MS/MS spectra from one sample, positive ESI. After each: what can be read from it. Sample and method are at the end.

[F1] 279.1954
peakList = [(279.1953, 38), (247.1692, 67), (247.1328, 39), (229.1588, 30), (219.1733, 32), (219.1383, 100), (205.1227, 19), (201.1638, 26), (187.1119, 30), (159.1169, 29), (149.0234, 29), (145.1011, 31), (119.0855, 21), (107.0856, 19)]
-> Assigned ions: 247.1692 C16H23O2+, 229.1588 C16H21O+, 219.1383 C14H19O2+. Ion formula C17H27O3+; adduct and structure open. Estimated probability 1.00. Retention 608 s.

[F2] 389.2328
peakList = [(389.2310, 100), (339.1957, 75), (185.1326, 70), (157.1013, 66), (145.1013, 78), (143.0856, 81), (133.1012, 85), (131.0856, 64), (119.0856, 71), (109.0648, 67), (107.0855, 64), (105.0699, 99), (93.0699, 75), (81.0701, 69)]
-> Level 3: related to the [M+H]+ ion of Bufarenogin, CC12CCC(O)CC1CCC1C2C(=O)C(O)C2(C)C(c3ccc(=O)oc3)CCC12O, with -CO (-27.9949 Da). (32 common, 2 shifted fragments) So [M+H]+ of C23H32O5. The scaffold is a hypothesis. Retention 608 s.

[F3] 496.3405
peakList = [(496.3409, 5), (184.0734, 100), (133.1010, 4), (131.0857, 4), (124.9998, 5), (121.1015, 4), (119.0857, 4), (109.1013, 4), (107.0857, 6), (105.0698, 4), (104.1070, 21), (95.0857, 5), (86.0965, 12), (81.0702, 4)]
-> [M+H]+ of LPC 16:0, C24H50NO7P (rule-based lipid annotation). Retention 609 s.

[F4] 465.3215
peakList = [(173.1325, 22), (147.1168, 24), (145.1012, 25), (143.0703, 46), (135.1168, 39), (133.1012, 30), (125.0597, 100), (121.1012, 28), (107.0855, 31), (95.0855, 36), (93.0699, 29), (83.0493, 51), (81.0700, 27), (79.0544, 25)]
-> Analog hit: Methyl Deoxycholate | COC(=O)CCC(C)C1CCC2C3CCC4CC(O)CCC4(C)C3CC(O)C12C | [M+H]+ | delta +58.0055 | +C2H2O2. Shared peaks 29, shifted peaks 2. So [M+H]+ of C27H44O6. The scaffold is a hypothesis. Retention 609 s.

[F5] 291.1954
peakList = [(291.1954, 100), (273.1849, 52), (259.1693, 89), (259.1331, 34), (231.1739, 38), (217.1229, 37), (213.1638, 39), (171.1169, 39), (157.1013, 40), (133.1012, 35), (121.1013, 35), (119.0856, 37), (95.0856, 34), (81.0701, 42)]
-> Ion formula C18H27O3+; adduct and structure open. Estimated probability 1.00. Retention 612 s.

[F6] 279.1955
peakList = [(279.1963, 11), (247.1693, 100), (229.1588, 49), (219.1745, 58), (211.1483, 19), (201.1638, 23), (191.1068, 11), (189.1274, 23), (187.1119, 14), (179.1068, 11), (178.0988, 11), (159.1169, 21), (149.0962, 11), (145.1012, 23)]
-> Peaks explained: 247.1693 C16H23O2+, 229.1588 C16H21O+, 219.1745 C15H23O+. Ion formula C17H27O3+; adduct and structure open. Estimated probability 1.00. Retention 614 s.

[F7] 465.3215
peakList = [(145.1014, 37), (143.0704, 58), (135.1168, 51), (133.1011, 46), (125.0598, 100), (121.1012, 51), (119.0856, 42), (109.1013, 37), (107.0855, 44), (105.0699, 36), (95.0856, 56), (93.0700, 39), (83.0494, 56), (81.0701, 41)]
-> Fragment formulas: 143.0704 C7H11O3+, 135.1168 C10H15+, 125.0598 C7H9O2+, 121.1012 C9H13+, 95.0856 C7H11+, 83.0494 C5H7O+. Ion formula C27H45O6+; adduct and structure open. Estimated probability 1.00. Retention 615 s.

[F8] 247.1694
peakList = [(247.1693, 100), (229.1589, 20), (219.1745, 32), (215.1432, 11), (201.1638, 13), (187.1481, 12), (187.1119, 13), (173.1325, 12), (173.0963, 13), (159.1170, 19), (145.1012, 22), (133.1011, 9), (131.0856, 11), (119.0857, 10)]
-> Fragment formulas: 229.1589 C16H21O+, 219.1745 C15H23O+, 159.1170 C12H15+. Ion formula C16H23O2+; adduct and structure open. Estimated probability 1.00. Retention 615 s.

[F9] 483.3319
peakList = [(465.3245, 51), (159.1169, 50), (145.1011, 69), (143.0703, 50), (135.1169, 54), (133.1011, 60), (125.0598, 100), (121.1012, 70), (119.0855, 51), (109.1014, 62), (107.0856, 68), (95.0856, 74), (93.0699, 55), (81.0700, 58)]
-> Ion formula C27H47O7+; adduct and structure open. Estimated probability 0.99. Retention 616 s.

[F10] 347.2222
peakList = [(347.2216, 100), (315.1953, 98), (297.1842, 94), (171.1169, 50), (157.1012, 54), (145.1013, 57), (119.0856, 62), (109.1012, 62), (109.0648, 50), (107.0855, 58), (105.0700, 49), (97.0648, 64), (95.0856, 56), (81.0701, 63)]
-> Fragments: 315.1953 C20H27O3+, 297.1842 C20H25O2+, 97.0648 C6H9O+, 81.0701 C6H9+. Ion formula C21H31O4+; adduct and structure open. Estimated probability 1.00. Retention 616 s.

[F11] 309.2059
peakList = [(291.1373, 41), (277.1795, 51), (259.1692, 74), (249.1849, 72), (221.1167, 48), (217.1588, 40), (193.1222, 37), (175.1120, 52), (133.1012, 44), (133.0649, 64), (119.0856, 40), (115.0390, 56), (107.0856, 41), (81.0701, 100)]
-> Ion formula C18H29O4+; adduct and structure open. Estimated probability 1.00. Retention 617 s.

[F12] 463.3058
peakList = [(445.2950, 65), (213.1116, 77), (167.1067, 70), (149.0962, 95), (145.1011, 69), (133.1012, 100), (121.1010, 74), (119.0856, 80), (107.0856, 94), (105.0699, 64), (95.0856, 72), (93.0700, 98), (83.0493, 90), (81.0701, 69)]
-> Peaks explained: 133.1012 C10H13+, 93.0700 C7H9+. Ion formula C27H43O6+; adduct and structure open. Estimated probability 1.00. Retention 617 s.

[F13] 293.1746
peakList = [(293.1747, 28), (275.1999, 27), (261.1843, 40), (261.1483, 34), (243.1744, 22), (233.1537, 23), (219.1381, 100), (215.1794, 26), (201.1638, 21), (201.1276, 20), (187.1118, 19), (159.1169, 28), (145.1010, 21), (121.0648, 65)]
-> Ion formula C17H25O4+; adduct and structure open. Estimated probability 1.00. Retention 618 s.

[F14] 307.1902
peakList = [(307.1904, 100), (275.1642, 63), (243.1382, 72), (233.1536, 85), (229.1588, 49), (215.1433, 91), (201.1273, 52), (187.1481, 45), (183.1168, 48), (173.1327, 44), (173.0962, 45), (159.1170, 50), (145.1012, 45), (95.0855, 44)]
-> Main product ions: 233.1536 C15H21O2+, 215.1433 C15H19O+. Ion formula C18H27O4+; adduct and structure open. Estimated probability 1.00. Retention 618 s.

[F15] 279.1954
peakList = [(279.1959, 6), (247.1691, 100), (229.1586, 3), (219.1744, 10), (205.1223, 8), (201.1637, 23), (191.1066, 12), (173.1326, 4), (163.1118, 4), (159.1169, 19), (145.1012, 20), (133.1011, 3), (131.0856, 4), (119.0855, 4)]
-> Peaks explained: 247.1691 C16H23O2+, 219.1744 C15H23O+, 205.1223 C13H17O2+, 201.1637 C15H21+, 191.1066 C12H15O2+, 159.1169 C12H15+. Ion formula C17H27O3+; adduct and structure open. Estimated probability 1.00. Retention 621 s.

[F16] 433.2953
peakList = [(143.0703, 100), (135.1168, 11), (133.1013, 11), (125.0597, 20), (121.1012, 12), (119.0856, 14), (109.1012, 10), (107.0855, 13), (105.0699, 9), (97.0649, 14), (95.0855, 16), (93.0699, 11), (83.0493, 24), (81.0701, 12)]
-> Ion formula C26H41O5+; adduct and structure open. Estimated probability 1.00. Retention 625 s.

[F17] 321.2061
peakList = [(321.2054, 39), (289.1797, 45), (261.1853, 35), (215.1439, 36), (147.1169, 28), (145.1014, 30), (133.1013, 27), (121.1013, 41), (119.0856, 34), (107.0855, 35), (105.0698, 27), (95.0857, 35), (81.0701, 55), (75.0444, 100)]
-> Ion formula C19H29O4+; adduct and structure open. Estimated probability 1.00. Retention 626 s.

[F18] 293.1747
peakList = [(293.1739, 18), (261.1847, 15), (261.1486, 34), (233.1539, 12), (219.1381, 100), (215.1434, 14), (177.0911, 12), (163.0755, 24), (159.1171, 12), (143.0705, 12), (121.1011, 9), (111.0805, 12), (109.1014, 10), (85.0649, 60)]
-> Main product ions: 261.1486 C16H21O3+, 219.1381 C14H19O2+, 85.0649 C5H9O+. Ion formula C17H25O4+; adduct and structure open. Estimated probability 1.00. Retention 630 s.

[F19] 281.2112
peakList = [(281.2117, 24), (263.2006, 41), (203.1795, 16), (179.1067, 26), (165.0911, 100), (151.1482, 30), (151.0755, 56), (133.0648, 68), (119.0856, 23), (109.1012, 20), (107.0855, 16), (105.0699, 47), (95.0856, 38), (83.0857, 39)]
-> Ion formula C17H29O3+; adduct and structure open. Estimated probability 1.00. Retention 632 s.

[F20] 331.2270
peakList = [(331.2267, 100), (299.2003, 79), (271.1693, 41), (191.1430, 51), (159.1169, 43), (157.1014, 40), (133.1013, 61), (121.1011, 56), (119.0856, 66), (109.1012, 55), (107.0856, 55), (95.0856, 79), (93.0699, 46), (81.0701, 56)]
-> Assigned ions: 299.2003 C20H27O2+, 133.1013 C10H13+, 119.0856 C9H11+, 95.0856 C7H11+. Ion formula C21H31O3+; adduct and structure open. Estimated probability 1.00. Retention 634 s.

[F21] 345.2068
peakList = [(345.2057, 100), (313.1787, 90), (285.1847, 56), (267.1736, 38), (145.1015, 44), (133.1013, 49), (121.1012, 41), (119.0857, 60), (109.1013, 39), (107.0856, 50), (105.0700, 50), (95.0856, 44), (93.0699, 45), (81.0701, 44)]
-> Ion formula C21H29O4+; adduct and structure open. Estimated probability 1.00. Retention 634 s.

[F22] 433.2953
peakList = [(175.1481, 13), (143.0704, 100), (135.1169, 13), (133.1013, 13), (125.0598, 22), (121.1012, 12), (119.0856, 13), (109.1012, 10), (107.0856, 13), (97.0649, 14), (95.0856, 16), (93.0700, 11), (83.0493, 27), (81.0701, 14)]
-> Assigned ions: 143.0704 C7H11O3+, 125.0598 C7H9O2+, 95.0856 C7H11+, 83.0493 C5H7O+. Ion formula C26H41O5+; adduct and structure open. Estimated probability 1.00. Retention 634 s.

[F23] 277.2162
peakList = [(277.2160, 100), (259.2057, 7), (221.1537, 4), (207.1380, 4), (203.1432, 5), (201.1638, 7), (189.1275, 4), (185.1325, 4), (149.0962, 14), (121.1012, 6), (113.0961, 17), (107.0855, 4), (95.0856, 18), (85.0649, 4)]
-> Ion formula C18H29O2+; adduct and structure open. Estimated probability 1.00. Retention 635 s.

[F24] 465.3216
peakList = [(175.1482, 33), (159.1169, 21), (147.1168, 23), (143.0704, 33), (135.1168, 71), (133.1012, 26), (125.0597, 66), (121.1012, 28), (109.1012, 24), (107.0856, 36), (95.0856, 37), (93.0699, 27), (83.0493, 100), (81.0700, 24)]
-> Main product ions: 135.1168 C10H15+, 125.0597 C7H9O2+, 95.0856 C7H11+, 83.0493 C5H7O+. Ion formula C27H45O6+; adduct and structure open. Estimated probability 1.00. Retention 635 s.

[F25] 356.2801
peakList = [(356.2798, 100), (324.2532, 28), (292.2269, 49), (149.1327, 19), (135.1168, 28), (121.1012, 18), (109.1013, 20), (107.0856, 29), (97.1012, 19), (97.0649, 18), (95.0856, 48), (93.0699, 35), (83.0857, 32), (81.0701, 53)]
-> Ion formula C20H38NO4+; adduct and structure open. Estimated probability 1.00. Retention 637 s.

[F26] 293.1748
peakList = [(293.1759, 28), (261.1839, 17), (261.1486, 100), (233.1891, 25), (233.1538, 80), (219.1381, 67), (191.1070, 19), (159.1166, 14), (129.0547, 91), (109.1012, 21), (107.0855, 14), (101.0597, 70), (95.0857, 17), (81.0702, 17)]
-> Assigned ions: 261.1486 C16H21O3+, 129.0547 C6H9O3+. C17H25O4+; most likely C17H24O4 as [M+H]+. No structure assigned. Estimated probability 0.94. Retention 638 s.
Possible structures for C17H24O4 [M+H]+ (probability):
  COC(=O)CCCC(=O)c1cc(C(C)C)c(OC)cc1C: 0.11
  methyl 5-(4-ethoxy-2,3,6-trimethylphenyl)-5-oxopentanoate, CCOc1cc(C)c(C(=O)CCCC(=O)OC)c(C)c1C: 0.06
  something else: 0.83

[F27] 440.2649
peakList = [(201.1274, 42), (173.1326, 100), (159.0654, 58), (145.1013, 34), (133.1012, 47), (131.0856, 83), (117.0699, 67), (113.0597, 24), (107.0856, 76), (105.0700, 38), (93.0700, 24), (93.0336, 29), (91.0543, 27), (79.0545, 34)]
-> C23H38NO7+; most likely C23H34O7 as [M+NH4]+. No structure assigned. Estimated probability 0.99. Retention 639 s.

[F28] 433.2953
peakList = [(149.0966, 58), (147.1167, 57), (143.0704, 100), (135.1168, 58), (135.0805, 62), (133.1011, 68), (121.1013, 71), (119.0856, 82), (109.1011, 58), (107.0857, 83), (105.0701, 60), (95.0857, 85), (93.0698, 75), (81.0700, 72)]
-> Fragments: 121.1013 C9H13+, 119.0856 C9H11+, 107.0857 C8H11+, 95.0857 C7H11+, 93.0698 C7H9+, 81.0700 C6H9+. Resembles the [M+H]+ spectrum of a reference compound (CC(=O)OC1C(=O)C(C)=C(CCC(C)CC(=O)O)C2(C)CCCC(C)(C)C12, m/z 379.2479); the precursor differs by +C4H6. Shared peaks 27, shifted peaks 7. So [M+H]+ of C26H40O5. Treat the relationship as a lead only. Retention 640 s.

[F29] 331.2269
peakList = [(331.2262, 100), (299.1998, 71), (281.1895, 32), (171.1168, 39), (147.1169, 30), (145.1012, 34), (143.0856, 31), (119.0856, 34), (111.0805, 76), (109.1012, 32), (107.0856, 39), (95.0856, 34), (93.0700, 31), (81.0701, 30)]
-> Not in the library, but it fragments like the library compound (CC(=O)OCC(=CC(=O)O)CCC1=C(C)CC(=O)C2C(C)(C)CCCC12C) offset by -46.0055 = -CH2O2. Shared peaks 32, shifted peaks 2. So [M+H]+ of C21H30O3. The formula is firmer than the structure. Retention 644 s.

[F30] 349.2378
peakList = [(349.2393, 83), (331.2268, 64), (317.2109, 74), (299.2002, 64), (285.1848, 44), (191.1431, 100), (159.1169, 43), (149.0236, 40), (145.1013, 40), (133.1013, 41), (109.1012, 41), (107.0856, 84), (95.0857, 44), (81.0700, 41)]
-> Fragments: 317.2109 C20H29O3+, 191.1431 C13H19O+, 107.0856 C8H11+. Ion formula C21H33O4+; adduct and structure open. Estimated probability 1.00. Retention 644 s.

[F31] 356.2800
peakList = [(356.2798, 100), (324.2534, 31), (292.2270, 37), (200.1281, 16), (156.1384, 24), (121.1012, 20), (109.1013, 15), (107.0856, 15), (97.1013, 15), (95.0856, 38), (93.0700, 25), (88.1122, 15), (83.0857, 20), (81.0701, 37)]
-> Fragments: 292.2270 C18H30NO2+, 95.0856 C7H11+. Ion formula C20H38NO4+; adduct and structure open. Estimated probability 1.00. Retention 645 s.

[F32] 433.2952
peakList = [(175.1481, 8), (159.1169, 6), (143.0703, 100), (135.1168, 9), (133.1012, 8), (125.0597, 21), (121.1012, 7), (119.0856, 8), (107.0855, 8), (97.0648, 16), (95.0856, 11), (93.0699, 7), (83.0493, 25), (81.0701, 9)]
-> Ion formula C26H41O5+; adduct and structure open. Estimated probability 1.00. Retention 646 s.

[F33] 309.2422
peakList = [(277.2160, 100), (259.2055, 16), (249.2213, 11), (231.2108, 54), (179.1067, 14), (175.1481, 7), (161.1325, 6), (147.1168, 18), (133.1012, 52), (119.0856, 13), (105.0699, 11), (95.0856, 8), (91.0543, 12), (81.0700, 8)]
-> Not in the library, but it fragments like Methyl jasmonate (CCC=CCC1C(=O)CCC1CC(=O)OC) offset by +84.0939 = +C6H12. 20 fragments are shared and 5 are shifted. Likely C19H32O3, observed as [M+H]+. The formula is firmer than the structure. Retention 649 s.

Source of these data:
Source given for the study: environmental samples
Mass spectrometer: Q Exactive
Preparation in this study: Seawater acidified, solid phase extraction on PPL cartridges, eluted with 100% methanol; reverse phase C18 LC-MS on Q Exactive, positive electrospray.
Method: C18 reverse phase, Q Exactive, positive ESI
Extract: solid phase extraction (PPL), methanol
Material: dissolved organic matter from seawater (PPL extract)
Project: Lab ETNP 2017 and 2018
